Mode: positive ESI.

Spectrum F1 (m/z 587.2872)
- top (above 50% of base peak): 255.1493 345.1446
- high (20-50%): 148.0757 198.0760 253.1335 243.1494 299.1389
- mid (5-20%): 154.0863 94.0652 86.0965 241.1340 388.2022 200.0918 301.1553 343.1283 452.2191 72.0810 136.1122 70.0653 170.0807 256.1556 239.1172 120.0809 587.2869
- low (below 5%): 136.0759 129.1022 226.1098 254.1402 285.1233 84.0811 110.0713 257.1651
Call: C33H39N4O6+; most likely C33H38N4O6 as [M+H]+. No structure assigned. Observed at 193 s.
Peak assignments: 587.2869 = C33H39N4O6+ precursor | 452.2191 = C25H30N3O5+ | 388.2022 = C24H26N3O2+ | 345.1446 = C18H21N2O5+ | 343.1283 = C18H19N2O5+ | 301.1553 = C17H21N2O3+ | 299.1389 = C17H19N2O3+ | 255.1493 = C16H19N2O+ | 253.1335 = C16H17N2O+ | 243.1494 = C15H19N2O+ | 241.1340 = C15H17N2O+ | 239.1172 = C15H15N2O+ | 200.0918 = C9H14NO4+ | 198.0760 = C9H12NO4+ | 170.0807 = C8H12NO3+ | 154.0863 = C8H12NO2+ | 148.0757 = C9H10NO+ | 136.1122 = C9H14N+ | 136.0759 = C8H10NO+ | 120.0809 = C8H10N+ | 94.0652 = C6H8N+ | 86.0965 = C5H12N+ | 72.0810 = C4H10N+ | 70.0653 = C4H8N+

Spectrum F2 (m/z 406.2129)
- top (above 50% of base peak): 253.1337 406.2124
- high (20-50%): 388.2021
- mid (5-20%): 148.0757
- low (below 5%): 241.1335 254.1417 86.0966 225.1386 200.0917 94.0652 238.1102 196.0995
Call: Best ion formula, uncertain: C24H28N3O3+. Observed at 193 s.
Peak assignments: 406.2124 = C24H28N3O3+ precursor | 388.2021 = C24H26N3O2+ loss of H2O | 253.1337 = C16H17N2O+ | 241.1335 = C15H17N2O+ | 225.1386 = C15H17N2+ | 148.0757 = C9H10NO+ | 86.0966 = C5H12N+

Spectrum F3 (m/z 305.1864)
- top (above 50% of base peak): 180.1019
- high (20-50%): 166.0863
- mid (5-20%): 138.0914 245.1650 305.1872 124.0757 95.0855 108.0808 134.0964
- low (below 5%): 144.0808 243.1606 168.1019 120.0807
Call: Composition C17H25N2O3+; not identified further. Observed at 196 s.
Peak assignments: 305.1872 = C17H25N2O3+ precursor | 245.1650 = C15H21N2O+ loss of C2H4O2 | 180.1019 = C10H14NO2+ | 168.1019 = C9H14NO2+ | 166.0863 = C9H12NO2+ | 144.0808 = C10H10N+ | 138.0914 = C8H12NO+ | 134.0964 = C9H12N+ | 124.0757 = C7H10NO+ | 108.0808 = C7H10N+ | 95.0855 = C7H11+

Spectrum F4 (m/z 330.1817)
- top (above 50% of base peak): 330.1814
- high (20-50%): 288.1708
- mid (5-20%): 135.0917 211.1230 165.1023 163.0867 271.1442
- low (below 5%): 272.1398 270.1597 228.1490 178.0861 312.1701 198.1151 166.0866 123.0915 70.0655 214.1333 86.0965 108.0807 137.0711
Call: Best ion formula, uncertain: C18H24N3O3+. Observed at 197 s.
Peak assignments: 330.1814 = C18H24N3O3+ precursor | 312.1701 = C18H22N3O2+ loss of H2O | 288.1708 = C16H22N3O2+ loss of C2H2O | 272.1398 = C15H18N3O2+ loss of C3H6O | 271.1442 = C16H19N2O2+ loss of C2H5NO | 270.1597 = C16H20N3O+ loss of C2H4O2 | 228.1490 = C14H18N3+ | 211.1230 = C14H15N2+ | 178.0861 = C10H12NO2+ | 166.0866 = C9H12NO2+ | 165.1023 = C9H13N2O+ | 163.0867 = C9H11N2O+ | 135.0917 = C8H11N2+ | 123.0915 = C7H11N2+

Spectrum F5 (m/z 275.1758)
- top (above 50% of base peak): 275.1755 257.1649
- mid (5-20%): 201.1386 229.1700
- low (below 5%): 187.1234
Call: C16H23N2O2+; most likely C16H22N2O2 as [M+H]+. No structure assigned. Observed at 198 s.
Structure candidates for C16H22N2O2 [M+H]+, most likely first: CC(C)(Cc1nc2ccc(C(C)(C)C)cc2[nH]1)C(=O)O, p=0.30 | CC(C)c1ccc2c(c1)nc(CC(C)(C)C(=O)O)n2C, p=0.03 | not listed, p=0.67
Peak assignments: 275.1755 = C16H23N2O2+ precursor | 257.1649 = C16H21N2O+ loss of H2O | 229.1700 = C15H21N2+ loss of CH2O2 | 201.1386 = C13H17N2+ loss of C3H6O2

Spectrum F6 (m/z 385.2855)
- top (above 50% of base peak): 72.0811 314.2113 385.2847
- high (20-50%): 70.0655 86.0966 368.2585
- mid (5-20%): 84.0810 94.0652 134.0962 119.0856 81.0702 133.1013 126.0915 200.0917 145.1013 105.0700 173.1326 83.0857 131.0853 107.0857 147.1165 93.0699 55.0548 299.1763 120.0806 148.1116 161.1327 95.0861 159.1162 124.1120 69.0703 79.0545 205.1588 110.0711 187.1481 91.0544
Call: Precursor ion composition C24H37N2O2+; no structure assigned. Observed at 198 s.
Peak assignments: 385.2847 = C24H37N2O2+ precursor | 368.2585 = C24H34NO2+ loss of NH3 | 314.2113 = C20H28NO2+ loss of C4H9N | 299.1763 = C18H23N2O2+ loss of C6H14 | 205.1588 = C14H21O+ | 187.1481 = C14H19+ | 173.1326 = C13H17+ | 161.1327 = C12H17+ | 159.1162 = C12H15+ | 148.1116 = C10H14N+ | 147.1165 = C11H15+ | 145.1013 = C11H13+ | 134.0962 = C9H12N+ | 133.1013 = C10H13+ | 131.0853 = C10H11+ | 126.0915 = C7H12NO+ | 124.1120 = C8H14N+ | 120.0806 = C8H10N+ | 119.0856 = C9H11+ | 107.0857 = C8H11+ | 105.0700 = C8H9+ | 95.0861 = C7H11+ | 94.0652 = C6H8N+ | 93.0699 = C7H9+ | 91.0544 = C7H7+ | 86.0966 = C5H12N+ | 84.0810 = C5H10N+ | 83.0857 = C6H11+ | 81.0702 = C6H9+ | 79.0545 = C6H7+ | 72.0811 = C4H10N+ | 70.0655 = C4H8N+ | 69.0703 = C5H9+ | 55.0548 = C4H7+

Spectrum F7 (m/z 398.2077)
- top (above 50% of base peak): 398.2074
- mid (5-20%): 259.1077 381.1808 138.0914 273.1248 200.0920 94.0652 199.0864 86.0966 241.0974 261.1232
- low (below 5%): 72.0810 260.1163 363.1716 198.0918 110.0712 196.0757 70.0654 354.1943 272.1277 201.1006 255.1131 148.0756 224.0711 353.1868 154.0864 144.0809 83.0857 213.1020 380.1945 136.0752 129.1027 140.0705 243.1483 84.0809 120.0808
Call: C22H28N3O4+; most likely C22H27N3O4 as [M+H]+. No structure assigned. Observed at 199 s.
Peak assignments: 398.2074 = C22H28N3O4+ precursor | 381.1808 = C22H25N2O4+ loss of NH3 | 354.1943 = C21H26N2O3+• | 353.1868 = C21H25N2O3+ loss of CH3NO | 272.1277 = C16H18NO3+ | 261.1232 = C14H17N2O3+ | 260.1163 = C14H16N2O3+• | 259.1077 = C14H15N2O3+ | 255.1131 = C15H15N2O2+ | 243.1483 = C15H19N2O+ | 241.0974 = C14H13N2O2+ | 224.0711 = C14H10NO2+ | 213.1020 = C13H13N2O+ | 200.0920 = C9H14NO4+ | 199.0864 = C12H11N2O+ | 198.0918 = C13H12NO+ | 196.0757 = C13H10NO+ | 154.0864 = C8H12NO2+ | 148.0756 = C9H10NO+ | 144.0809 = C10H10N+ | 140.0705 = C7H10NO2+ | 138.0914 = C8H12NO+ | 136.0752 = C8H10NO+ | 129.1027 = C6H13N2O+ | 120.0808 = C8H10N+ | 110.0712 = C5H8N3+ | 94.0652 = C6H8N+ | 86.0966 = C5H12N+ | 84.0809 = C5H10N+ | 83.0857 = C6H11+ | 72.0810 = C4H10N+ | 70.0654 = C4H8N+

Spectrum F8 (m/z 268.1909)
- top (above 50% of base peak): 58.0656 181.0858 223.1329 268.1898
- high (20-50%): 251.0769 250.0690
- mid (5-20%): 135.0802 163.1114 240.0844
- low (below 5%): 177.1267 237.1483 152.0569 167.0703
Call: Composition C15H26NO3+; not identified further. Observed at 201 s.
Peak assignments: 268.1898 = C15H26NO3+ precursor | 237.1483 = C14H21O3+ loss of CH5N | 223.1329 = C13H19O3+ loss of C2H7N | 181.0858 = C10H13O3+ loss of C5H13N | 177.1267 = C12H17O+ loss of C3H9NO2 | 163.1114 = C11H15O+ | 135.0802 = C9H11O+ | 58.0656 = C3H8N+

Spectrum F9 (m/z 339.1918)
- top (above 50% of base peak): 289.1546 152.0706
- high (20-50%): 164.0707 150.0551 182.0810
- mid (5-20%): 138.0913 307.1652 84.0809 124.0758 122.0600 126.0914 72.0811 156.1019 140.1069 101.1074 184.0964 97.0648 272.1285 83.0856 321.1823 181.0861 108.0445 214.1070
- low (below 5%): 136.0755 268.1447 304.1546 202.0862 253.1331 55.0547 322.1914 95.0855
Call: Best formula C17H26N2O5 as [M+H]+; not identified further. Observed at 202 s.
Peak assignments: 307.1652 = C16H23N2O4+ loss of CH4O | 304.1546 = C17H22NO4+ loss of H2O + NH3 | 289.1546 = C16H21N2O3+ loss of CH6O2 | 272.1285 = C16H18NO3+ loss of CH9NO2 | 253.1331 = C16H17N2O+ loss of CH10O4 | 214.1070 = C10H16NO4+ | 184.0964 = C9H14NO3+ | 182.0810 = C9H12NO3+ | 181.0861 = C10H13O3+ | 164.0707 = C9H10NO2+ | 156.1019 = C8H14NO2+ | 152.0706 = C8H10NO2+ | 150.0551 = C8H8NO2+ | 140.1069 = C8H14NO+ | 138.0913 = C8H12NO+ | 136.0755 = C8H10NO+ | 126.0914 = C7H12NO+ | 124.0758 = C7H10NO+ | 122.0600 = C7H8NO+ | 108.0445 = C6H6NO+ | 101.1074 = C5H13N2+ | 97.0648 = C6H9O+ | 84.0809 = C5H10N+ | 83.0856 = C6H11+ | 72.0811 = C4H10N+

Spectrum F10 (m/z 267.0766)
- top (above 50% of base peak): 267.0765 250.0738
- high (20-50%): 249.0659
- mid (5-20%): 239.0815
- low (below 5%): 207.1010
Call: C15H11N2O3+; most likely C15H10N2O3 as [M+H]+. No structure assigned. Observed at 202 s.
Structure candidates for C15H10N2O3 [M+H]+, most likely first: COc1ccc2c3cc[n+]([O-])c4ccc(=O)n(c2c1)c34, p=0.04 | 2,12-dihydroxybenzimidazolo[2,1-a]isoquinolin-3-one, O=c1cc2ccn3c4ccccc4n(O)c3c-2cc1O, p=0.04 | [O-][n+]1c2c(O)cccc2cc2c1c1ccccc1n2O (in silico), p=0.03 | not listed, p=0.89
Peak assignments: 267.0765 = C15H11N2O3+ precursor | 250.0738 = C15H10N2O2+• | 249.0659 = C15H9N2O2+ loss of H2O | 239.0815 = C14H11N2O2+ loss of CO

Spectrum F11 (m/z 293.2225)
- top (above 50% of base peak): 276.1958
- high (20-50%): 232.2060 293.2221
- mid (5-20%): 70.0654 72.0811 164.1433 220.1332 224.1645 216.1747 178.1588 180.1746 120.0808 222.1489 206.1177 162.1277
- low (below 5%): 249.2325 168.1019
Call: C17H29N2O2+; most likely C17H28N2O2 as [M+H]+. No structure assigned. Observed at 202 s.
Peak assignments: 293.2221 = C17H29N2O2+ precursor | 276.1958 = C17H26NO2+ loss of NH3 | 249.2325 = C16H29N2+ loss of CO2 | 232.2060 = C16H26N+ loss of CH3NO2 | 224.1645 = C13H22NO2+ loss of C4H7N | 222.1489 = C13H20NO2+ loss of C4H9N | 220.1332 = C13H18NO2+ loss of C4H11N | 216.1747 = C15H22N+ loss of C2H7NO2 | 206.1177 = C12H16NO2+ loss of C5H13N | 180.1746 = C12H22N+ | 178.1588 = C12H20N+ | 168.1019 = C9H14NO2+ | 164.1433 = C11H18N+ | 162.1277 = C11H16N+ | 120.0808 = C8H10N+ | 72.0811 = C4H10N+ | 70.0654 = C4H8N+

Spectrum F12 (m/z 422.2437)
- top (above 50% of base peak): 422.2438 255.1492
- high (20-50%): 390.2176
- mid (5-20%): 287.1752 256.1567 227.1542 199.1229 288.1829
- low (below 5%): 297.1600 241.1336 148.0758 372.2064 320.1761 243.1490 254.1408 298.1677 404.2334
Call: Composition C25H32N3O3+; not identified further. Observed at 205 s.
Peak assignments: 422.2438 = C25H32N3O3+ precursor | 390.2176 = C24H28N3O2+ loss of CH4O | 372.2064 = C24H26N3O+ loss of CH6O2 | 320.1761 = C20H22N3O+ | 297.1600 = C18H21N2O2+ | 288.1829 = C17H24N2O2+• | 287.1752 = C17H23N2O2+ | 256.1567 = C16H20N2O+• | 255.1492 = C16H19N2O+ | 243.1490 = C15H19N2O+ | 241.1336 = C15H17N2O+ | 227.1542 = C15H19N2+ | 199.1229 = C13H15N2+ | 148.0758 = C9H10NO+

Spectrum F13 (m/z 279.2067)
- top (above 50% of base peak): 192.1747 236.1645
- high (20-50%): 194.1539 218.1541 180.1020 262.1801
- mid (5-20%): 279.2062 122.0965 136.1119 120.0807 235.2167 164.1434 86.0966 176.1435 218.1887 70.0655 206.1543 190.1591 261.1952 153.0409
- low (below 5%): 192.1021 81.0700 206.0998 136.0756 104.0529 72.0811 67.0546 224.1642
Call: Best ion formula, uncertain: C16H27N2O2+. Observed at 205 s.
Peak assignments: 279.2062 = C16H27N2O2+ precursor | 262.1801 = C16H24NO2+ loss of NH3 | 236.1645 = C14H22NO2+ loss of C2H5N | 235.2167 = C15H27N2+ loss of CO2 | 218.1541 = C14H20NO+ loss of C2H7NO | 206.1543 = C13H20NO+ loss of C3H7NO | 194.1539 = C12H20NO+ loss of C4H7NO | 192.1747 = C13H22N+ loss of C3H5NO2 | 192.1021 = C11H14NO2+ loss of C5H13N | 190.1591 = C13H20N+ loss of C3H7NO2 | 180.1020 = C10H14NO2+ loss of C6H13N | 176.1435 = C12H18N+ | 164.1434 = C11H18N+ | 136.1119 = C9H14N+ | 136.0756 = C8H10NO+ | 122.0965 = C8H12N+ | 120.0807 = C8H10N+ | 86.0966 = C5H12N+ | 81.0700 = C6H9+ | 70.0655 = C4H8N+

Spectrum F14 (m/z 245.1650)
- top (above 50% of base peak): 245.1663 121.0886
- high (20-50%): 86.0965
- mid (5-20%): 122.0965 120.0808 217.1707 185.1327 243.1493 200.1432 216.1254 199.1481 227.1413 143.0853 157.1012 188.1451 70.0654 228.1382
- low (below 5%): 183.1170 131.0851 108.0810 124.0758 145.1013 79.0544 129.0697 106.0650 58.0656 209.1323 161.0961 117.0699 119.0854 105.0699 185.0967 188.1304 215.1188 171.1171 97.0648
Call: Best ion formula, uncertain: C15H21N2O+. Observed at 206 s.
Peak assignments: 245.1663 = C15H21N2O+ precursor | 228.1382 = C15H18NO+ loss of NH3 | 217.1707 = C14H21N2+ loss of CO | 216.1254 = C13H16N2O+• | 215.1188 = C13H15N2O+ loss of C2H6 | 200.1432 = C14H18N+ loss of CH3NO | 185.1327 = C14H17+ loss of CH4N2O | 185.0967 = C13H13O+ loss of C2H8N2 | 183.1170 = C14H15+ loss of CH6N2O | 171.1171 = C13H15+ loss of C2H6N2O | 161.0961 = C11H13O+ loss of C4H8N2 | 157.1012 = C12H13+ loss of C3H8N2O | 145.1013 = C11H13+ | 143.0853 = C11H11+ | 131.0851 = C10H11+ | 129.0697 = C10H9+ | 124.0758 = C7H10NO+ | 122.0965 = C8H12N+ | 121.0886 = C8H11N+• | 120.0808 = C8H10N+ | 119.0854 = C9H11+ | 117.0699 = C9H9+ | 108.0810 = C7H10N+ | 106.0650 = C7H8N+ | 105.0699 = C8H9+ | 97.0648 = C6H9O+ | 86.0965 = C5H12N+ | 79.0544 = C6H7+ | 70.0654 = C4H8N+ | 58.0656 = C3H8N+

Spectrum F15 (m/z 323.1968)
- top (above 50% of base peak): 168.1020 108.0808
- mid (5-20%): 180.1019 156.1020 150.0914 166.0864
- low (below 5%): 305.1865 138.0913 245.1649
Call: Best ion formula, uncertain: C17H27N2O4+. Observed at 207 s.
Peak assignments: 305.1865 = C17H25N2O3+ loss of H2O | 180.1019 = C10H14NO2+ | 168.1020 = C9H14NO2+ | 166.0864 = C9H12NO2+ | 156.1020 = C8H14NO2+ | 150.0914 = C9H12NO+ | 108.0808 = C7H10N+

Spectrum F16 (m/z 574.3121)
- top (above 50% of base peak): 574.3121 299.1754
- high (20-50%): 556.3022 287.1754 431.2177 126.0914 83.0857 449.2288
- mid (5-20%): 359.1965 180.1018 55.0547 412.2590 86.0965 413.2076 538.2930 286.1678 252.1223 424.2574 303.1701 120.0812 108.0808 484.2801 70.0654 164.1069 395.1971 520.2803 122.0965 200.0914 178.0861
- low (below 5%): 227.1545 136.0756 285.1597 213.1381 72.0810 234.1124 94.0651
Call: Best ion formula, uncertain: C30H44N3O8+. Observed at 209 s.
Peak assignments: 574.3121 = C30H44N3O8+ precursor | 556.3022 = C30H42N3O7+ loss of H2O | 538.2930 = C30H40N3O6+ loss of 2 H2O | 520.2803 = C30H38N3O5+ loss of 3 H2O | 484.2801 = C27H38N3O5+ loss of C3H6O3 | 449.2288 = C23H33N2O7+ | 431.2177 = C23H31N2O6+ | 424.2574 = C22H36N2O6+• | 413.2076 = C23H29N2O5+ | 412.2590 = C24H34N3O3+ | 395.1971 = C23H27N2O4+ | 359.1965 = C20H27N2O4+ | 303.1701 = C17H23N2O3+ | 299.1754 = C18H23N2O2+ | 287.1754 = C17H23N2O2+ | 286.1678 = C17H22N2O2+• | 285.1597 = C17H21N2O2+ | 252.1223 = C13H18NO4+ | 234.1124 = C13H16NO3+ | 227.1545 = C15H19N2+ | 213.1381 = C14H17N2+ | 200.0914 = C9H14NO4+ | 180.1018 = C10H14NO2+ | 178.0861 = C10H12NO2+ | 164.1069 = C10H14NO+ | 136.0756 = C8H10NO+ | 126.0914 = C7H12NO+ | 122.0965 = C8H12N+ | 120.0812 = C8H10N+ | 108.0808 = C7H10N+ | 94.0651 = C6H8N+ | 86.0965 = C5H12N+ | 83.0857 = C6H11+ | 72.0810 = C4H10N+ | 70.0654 = C4H8N+ | 55.0547 = C4H7+

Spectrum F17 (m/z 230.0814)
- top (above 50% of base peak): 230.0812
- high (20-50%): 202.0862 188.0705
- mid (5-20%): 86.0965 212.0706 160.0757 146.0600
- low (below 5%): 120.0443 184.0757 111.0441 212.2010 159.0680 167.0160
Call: Composition C13H12NO3+; not identified further. Observed at 211 s.
Peak assignments: 230.0812 = C13H12NO3+ precursor | 212.0706 = C13H10NO2+ loss of H2O | 202.0862 = C12H12NO2+ loss of CO | 188.0705 = C11H10NO2+ loss of C2H2O | 184.0757 = C12H10NO+ loss of CH2O2 | 160.0757 = C10H10NO+ loss of C3H2O2 | 146.0600 = C9H8NO+ loss of C4H4O2 | 120.0443 = C7H6NO+ | 111.0441 = C6H7O2+

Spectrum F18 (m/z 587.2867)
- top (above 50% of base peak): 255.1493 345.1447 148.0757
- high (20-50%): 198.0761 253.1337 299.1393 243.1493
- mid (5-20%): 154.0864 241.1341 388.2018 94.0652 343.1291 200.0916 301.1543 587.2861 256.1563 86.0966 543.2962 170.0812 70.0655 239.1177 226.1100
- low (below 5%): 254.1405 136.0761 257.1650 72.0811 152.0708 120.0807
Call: C33H39N4O6+; most likely C33H38N4O6 as [M+H]+. No structure assigned. Class: Tetrapyrroles and derivatives. Observed at 216 s.
Peak assignments: 587.2861 = C33H39N4O6+ precursor | 543.2962 = C32H39N4O4+ loss of CO2 | 388.2018 = C24H26N3O2+ | 345.1447 = C18H21N2O5+ | 343.1291 = C18H19N2O5+ | 301.1543 = C17H21N2O3+ | 299.1393 = C17H19N2O3+ | 257.1650 = C16H21N2O+ | 255.1493 = C16H19N2O+ | 253.1337 = C16H17N2O+ | 243.1493 = C15H19N2O+ | 241.1341 = C15H17N2O+ | 239.1177 = C15H15N2O+ | 200.0916 = C9H14NO4+ | 198.0761 = C9H12NO4+ | 170.0812 = C8H12NO3+ | 154.0864 = C8H12NO2+ | 148.0757 = C9H10NO+ | 136.0761 = C8H10NO+ | 94.0652 = C6H8N+ | 86.0966 = C5H12N+ | 72.0811 = C4H10N+ | 70.0655 = C4H8N+

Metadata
Source given for the study: environmental samples
MS platform: Q Exactive
Preparation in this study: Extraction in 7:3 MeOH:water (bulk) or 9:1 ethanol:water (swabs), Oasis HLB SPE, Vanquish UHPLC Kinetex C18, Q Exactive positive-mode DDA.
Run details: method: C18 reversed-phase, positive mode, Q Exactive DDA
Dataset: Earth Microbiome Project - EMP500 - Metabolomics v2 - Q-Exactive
